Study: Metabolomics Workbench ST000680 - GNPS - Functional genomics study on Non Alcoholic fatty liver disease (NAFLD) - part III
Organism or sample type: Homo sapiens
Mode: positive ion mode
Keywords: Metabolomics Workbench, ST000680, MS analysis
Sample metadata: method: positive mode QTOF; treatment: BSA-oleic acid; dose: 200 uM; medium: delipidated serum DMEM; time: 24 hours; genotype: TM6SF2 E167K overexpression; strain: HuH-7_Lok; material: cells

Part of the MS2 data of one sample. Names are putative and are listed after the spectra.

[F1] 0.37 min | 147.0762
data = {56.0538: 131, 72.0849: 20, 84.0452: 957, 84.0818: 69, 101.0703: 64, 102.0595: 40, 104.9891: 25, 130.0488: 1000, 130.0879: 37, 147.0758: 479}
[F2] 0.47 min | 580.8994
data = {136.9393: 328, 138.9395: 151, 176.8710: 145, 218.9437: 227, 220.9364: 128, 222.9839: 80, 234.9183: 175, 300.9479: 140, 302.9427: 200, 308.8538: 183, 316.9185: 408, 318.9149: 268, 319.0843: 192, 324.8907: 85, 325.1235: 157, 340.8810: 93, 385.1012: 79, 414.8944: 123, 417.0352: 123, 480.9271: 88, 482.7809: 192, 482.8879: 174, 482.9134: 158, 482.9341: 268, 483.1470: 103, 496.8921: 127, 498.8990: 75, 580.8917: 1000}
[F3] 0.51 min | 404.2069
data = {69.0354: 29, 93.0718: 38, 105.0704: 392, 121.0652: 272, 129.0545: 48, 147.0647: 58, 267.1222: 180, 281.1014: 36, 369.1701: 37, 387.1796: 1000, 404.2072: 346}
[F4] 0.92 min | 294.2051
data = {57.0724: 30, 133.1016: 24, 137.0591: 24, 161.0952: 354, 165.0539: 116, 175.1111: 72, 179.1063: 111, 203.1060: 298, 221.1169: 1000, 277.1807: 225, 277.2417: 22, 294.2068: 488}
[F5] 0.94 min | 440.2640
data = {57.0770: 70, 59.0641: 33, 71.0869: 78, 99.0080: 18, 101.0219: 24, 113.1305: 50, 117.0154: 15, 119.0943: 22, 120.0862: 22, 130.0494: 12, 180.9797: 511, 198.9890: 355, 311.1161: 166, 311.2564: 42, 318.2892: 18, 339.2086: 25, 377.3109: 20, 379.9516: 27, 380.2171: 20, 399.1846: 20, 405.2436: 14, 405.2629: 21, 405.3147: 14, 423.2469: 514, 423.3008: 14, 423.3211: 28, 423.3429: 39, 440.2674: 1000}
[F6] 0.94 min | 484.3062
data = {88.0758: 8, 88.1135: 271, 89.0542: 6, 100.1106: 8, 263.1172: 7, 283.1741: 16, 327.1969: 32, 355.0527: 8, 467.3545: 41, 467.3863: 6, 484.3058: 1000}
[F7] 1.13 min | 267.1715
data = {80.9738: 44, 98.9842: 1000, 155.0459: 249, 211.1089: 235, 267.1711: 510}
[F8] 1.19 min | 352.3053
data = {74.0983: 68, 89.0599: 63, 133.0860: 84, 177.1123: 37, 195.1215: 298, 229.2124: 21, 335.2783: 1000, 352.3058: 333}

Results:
F1 (147.0762): Putatively Glutamine (C5H10N2O3, [M+H]+): N=C(O)CCC(N)C(=O)O. Compound class: Organic acids and derivatives > Carboxylic acids and derivatives.
Annotated peaks: 84.0452 = C4H6NO+ (CH5NO2 lost); 101.0703 = C4H9N2O+ (CH2O2 lost); 130.0488 = C5H8NO3+ (NH3 lost); 147.0758 = C5H11N2O3+ (precursor)
F2 (580.8994): No annotation.
F3 (404.2069): Likely formula C22H26O6 ([M+NH4]+, ion C22H30NO6+).
Annotated peaks: 105.0704 = C8H9+; 121.0652 = C8H9O+; 129.0545 = C6H9O3+; 147.0647 = C6H11O4+; 267.1222 = C14H19O5+ (C8H11NO lost); 387.1796 = C22H27O6+ (NH3 lost); 404.2072 = C22H30NO6+ (precursor)
Structure candidates for C22H26O6 [M+NH4]+, most likely first: Cc1ccc(C2OC3COC(c4ccc(C)cc4)OC3C(C(O)CO)O2)cc1 (47%); Cc1cccc(C2OC3COC(c4cccc(C)c4)OC3C(C(O)CO)O2)c1 (6%); Cc1ccccc1C1OC2COC(c3ccccc3C)OC2C(C(O)CO)O1 (5%); Cc1ccc(C2OCC(C3OC(c4ccc(C)cc4)OC3C(O)CO)O2)cc1 (4%); none of these (38%)
F4 (294.2051): Ion formula C17H28NO3+; adduct and structure open. Class: Benzene and substituted derivatives.
Annotated peaks: 161.0952 = C11H13O+ (C6H15NO2 lost); 165.0539 = C9H9O3+ (C8H19N lost); 175.1111 = C12H15O+ (C5H13NO2 lost); 179.1063 = C11H15O2+ (C6H13NO lost); 221.1169 = C13H17O3+ (C4H11N lost); 277.1807 = C17H25O3+ (NH3 lost); 294.2068 = C17H28NO3+ (precursor)
F5 (440.2640): No confident match or formula.
F6 (484.3062): No confident match or formula.
F7 (267.1715): C12H27O4P, seen as [M+H]+; assigned to Tributyl phosphate, CCCCOP(=O)(OCCCC)OCCCC. Class: Organic phosphoric acids and derivatives.
Annotated peaks: 80.9738 = H2O3P+ (C12H26O lost); 98.9842 = H4O4P+ (C12H24 lost); 155.0459 = C4H12O4P+ (C8H16 lost); 211.1089 = C8H20O4P+ (C4H8 lost); 267.1711 = C12H28O4P+ (precursor)
Structure candidates for C12H27O4P [M+H]+, most likely first: Tributyl phosphate, CCCCOP(=O)(OCCCC)OCCCC (92%); none of these (8%)
F8 (352.3053): Likely formula C18H38O5 ([M+NH4]+, ion C18H42NO5+). Class: Organooxygen compounds.
Annotated peaks: 195.1215 = C8H19O5+ (C10H23N lost); 335.2783 = C18H39O5+ (NH3 lost); 352.3058 = C18H42NO5+ (precursor)
Structure candidates for C18H38O5 [M+NH4]+, most likely first: 2-[2-[2-(2-decoxyethoxy)ethoxy]ethoxy]ethanol, CCCCCCCCCCOCCOCCOCCOCCO (49%); 2-[2-[2-[2-(8-methylnonoxy)ethoxy]ethoxy]ethoxy]ethanol, CC(C)CCCCCCCOCCOCCOCCOCCO (4%); none of these (47%)
